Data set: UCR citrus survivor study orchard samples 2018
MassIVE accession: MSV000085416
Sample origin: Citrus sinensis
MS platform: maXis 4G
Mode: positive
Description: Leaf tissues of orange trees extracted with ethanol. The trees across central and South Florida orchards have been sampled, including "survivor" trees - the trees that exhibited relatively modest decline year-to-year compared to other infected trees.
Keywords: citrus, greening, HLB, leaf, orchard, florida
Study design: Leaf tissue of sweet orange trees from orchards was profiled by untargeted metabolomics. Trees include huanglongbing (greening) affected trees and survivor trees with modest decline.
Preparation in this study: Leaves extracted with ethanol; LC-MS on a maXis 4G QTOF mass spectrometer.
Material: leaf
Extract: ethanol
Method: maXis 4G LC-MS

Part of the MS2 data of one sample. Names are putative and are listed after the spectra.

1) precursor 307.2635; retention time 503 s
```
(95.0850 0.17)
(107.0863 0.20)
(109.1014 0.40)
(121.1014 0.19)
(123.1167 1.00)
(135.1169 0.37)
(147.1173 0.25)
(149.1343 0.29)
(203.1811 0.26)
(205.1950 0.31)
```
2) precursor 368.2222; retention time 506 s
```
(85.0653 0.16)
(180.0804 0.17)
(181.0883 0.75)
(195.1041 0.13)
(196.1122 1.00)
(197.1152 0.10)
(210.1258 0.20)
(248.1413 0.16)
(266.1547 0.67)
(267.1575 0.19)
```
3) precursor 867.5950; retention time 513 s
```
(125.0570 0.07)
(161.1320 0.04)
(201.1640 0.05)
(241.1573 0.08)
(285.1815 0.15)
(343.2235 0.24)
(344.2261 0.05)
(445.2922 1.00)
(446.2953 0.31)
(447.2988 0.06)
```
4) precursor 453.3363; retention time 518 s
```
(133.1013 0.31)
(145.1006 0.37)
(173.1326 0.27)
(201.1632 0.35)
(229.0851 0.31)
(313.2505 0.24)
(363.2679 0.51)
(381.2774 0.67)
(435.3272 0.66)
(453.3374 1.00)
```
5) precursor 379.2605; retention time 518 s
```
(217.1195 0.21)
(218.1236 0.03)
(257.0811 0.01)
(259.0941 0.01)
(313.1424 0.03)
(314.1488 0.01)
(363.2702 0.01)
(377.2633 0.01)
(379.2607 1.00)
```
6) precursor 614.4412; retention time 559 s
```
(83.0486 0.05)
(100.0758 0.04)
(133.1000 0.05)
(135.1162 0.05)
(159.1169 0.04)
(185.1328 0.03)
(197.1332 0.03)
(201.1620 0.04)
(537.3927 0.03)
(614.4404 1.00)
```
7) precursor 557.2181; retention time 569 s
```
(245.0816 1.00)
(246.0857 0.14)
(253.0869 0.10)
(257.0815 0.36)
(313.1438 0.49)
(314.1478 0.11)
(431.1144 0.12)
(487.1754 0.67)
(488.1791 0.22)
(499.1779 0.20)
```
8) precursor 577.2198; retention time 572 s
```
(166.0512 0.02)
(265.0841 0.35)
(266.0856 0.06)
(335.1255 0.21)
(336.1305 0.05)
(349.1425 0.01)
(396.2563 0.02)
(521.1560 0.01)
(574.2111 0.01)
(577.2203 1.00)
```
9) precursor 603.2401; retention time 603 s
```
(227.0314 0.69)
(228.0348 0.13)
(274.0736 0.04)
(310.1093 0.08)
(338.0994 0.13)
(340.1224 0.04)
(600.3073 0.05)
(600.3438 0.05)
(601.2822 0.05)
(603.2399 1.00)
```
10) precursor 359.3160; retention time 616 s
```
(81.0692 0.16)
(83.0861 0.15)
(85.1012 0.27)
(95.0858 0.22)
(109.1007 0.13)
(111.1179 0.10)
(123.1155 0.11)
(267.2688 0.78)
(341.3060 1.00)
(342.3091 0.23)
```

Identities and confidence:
1 (307.2635): Ion formula C20H35O2+; adduct and structure open. (p = 1.00).
Peak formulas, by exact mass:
- m/z 205.1950 C15H25+
- m/z 147.1173 C11H15+
- m/z 135.1169 C10H15+
- m/z 123.1167 C9H15+
- m/z 121.1014 C9H13+
- m/z 109.1014 C8H13+
- m/z 107.0863 C8H11+
- m/z 95.0850 C7H11+
2 (368.2222): Ion formula C23H30NO3+; adduct and structure open. (p = 0.99).
Peak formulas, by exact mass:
- m/z 266.1547 C18H20NO+
- m/z 248.1413 C15H20O3+•
- m/z 210.1258 C12H18O3+•
- m/z 196.1122 C14H14N+
- m/z 195.1041 C14H13N+•
- m/z 181.0883 C13H11N+•
- m/z 180.0804 C13H10N+
- m/z 85.0653 C5H9O+
3 (867.5950): Ion formula C50H84NaO10+; adduct and structure open. (p = 0.99).
Peak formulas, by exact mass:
- m/z 445.2922 C25H42NaO5+
- m/z 343.2235 C20H32NaO3+
- m/z 285.1815 C17H26NaO2+
- m/z 241.1573 C15H22NaO+
- m/z 201.1640 C15H21+
- m/z 161.1320 C12H17+
- m/z 125.0570 C5H10NaO2+
4 (453.3363): Ion formula C30H45O3+; adduct and structure open.
Peak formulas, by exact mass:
- m/z 453.3374 C30H45O3+ (precursor)
- m/z 435.3272 C30H43O2+ loss of H2O
- m/z 381.2774 C26H37O2+ loss of C4H8O
- m/z 363.2679 C26H35O+ loss of C4H10O2
- m/z 229.0851 C14H13O3+
- m/z 201.1632 C15H21+
- m/z 173.1326 C13H17+
- m/z 145.1006 C11H13+
- m/z 133.1013 C10H13+
5 (379.2605): Ion formula C24H36NaO2+; adduct and structure open. This ion alone may not settle the call.
Peak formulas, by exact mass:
- m/z 379.2607 C24H36NaO2+ (precursor)
- m/z 217.1195 C12H18NaO2+
6 (614.4412): Ion formula C37H60NO6+; adduct and structure open. (p = 0.98).
Peak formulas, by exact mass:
- m/z 614.4404 C37H60NO6+ (precursor)
- m/z 537.3927 C35H53O4+ loss of C2H7NO2
- m/z 197.1332 C15H17+
- m/z 185.1328 C14H17+
- m/z 159.1169 C12H15+
- m/z 135.1162 C10H15+
- m/z 83.0486 C5H7O+
7 (557.2181): Likely formula C33H32O8 ([M+H]+, ion C33H33O8+). (p = 0.96).
Peak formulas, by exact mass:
- m/z 499.1779 C30H27O7+ loss of C3H6O
- m/z 487.1754 C29H27O7+ loss of C4H6O
- m/z 431.1144 C25H19O7+
- m/z 313.1438 C19H21O4+
- m/z 257.0815 C15H13O4+
- m/z 253.0869 C16H13O3+
- m/z 245.0816 C14H13O4+
8 (577.2198): Likely formula C34H34O7 ([M+Na]+, ion C34H34NaO7+).
Possible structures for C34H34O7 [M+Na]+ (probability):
- C=CC(C)(C)c1c2c3c(c4ccc(=O)oc14)OC(C)(C=Cc1c(OC)ccc4ccc(=O)oc14)CC3CC(C)(C)O2 0.12
- C=CC(C)(C)c1c2c3c(c4ccc(=O)oc14)OC(C)(C=Cc1cc4ccc(=O)oc4cc1OC)CC3CC(C)(C)O2 (in silico) 0.07
- other 0.81
Peak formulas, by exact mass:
- m/z 577.2203 C34H34NaO7+ (precursor)
- m/z 335.1255 C19H20NaO4+
- m/z 265.0841 C15H14NaO3+
9 (603.2401): No confident match or formula.
10 (359.3160): C21H42O4, [M+H]+: MG 18:0 or an isomer (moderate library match). The spectrum gives chain length, not branching or attachment site.
Peak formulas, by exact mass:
- m/z 341.3060 C21H41O3+ loss of H2O
- m/z 267.2688 C18H35O+ loss of C3H8O3
- m/z 109.1007 C8H13+
- m/z 95.0858 C7H11+
- m/z 85.1012 C6H13+
- m/z 83.0861 C6H11+
- m/z 81.0692 C6H9+
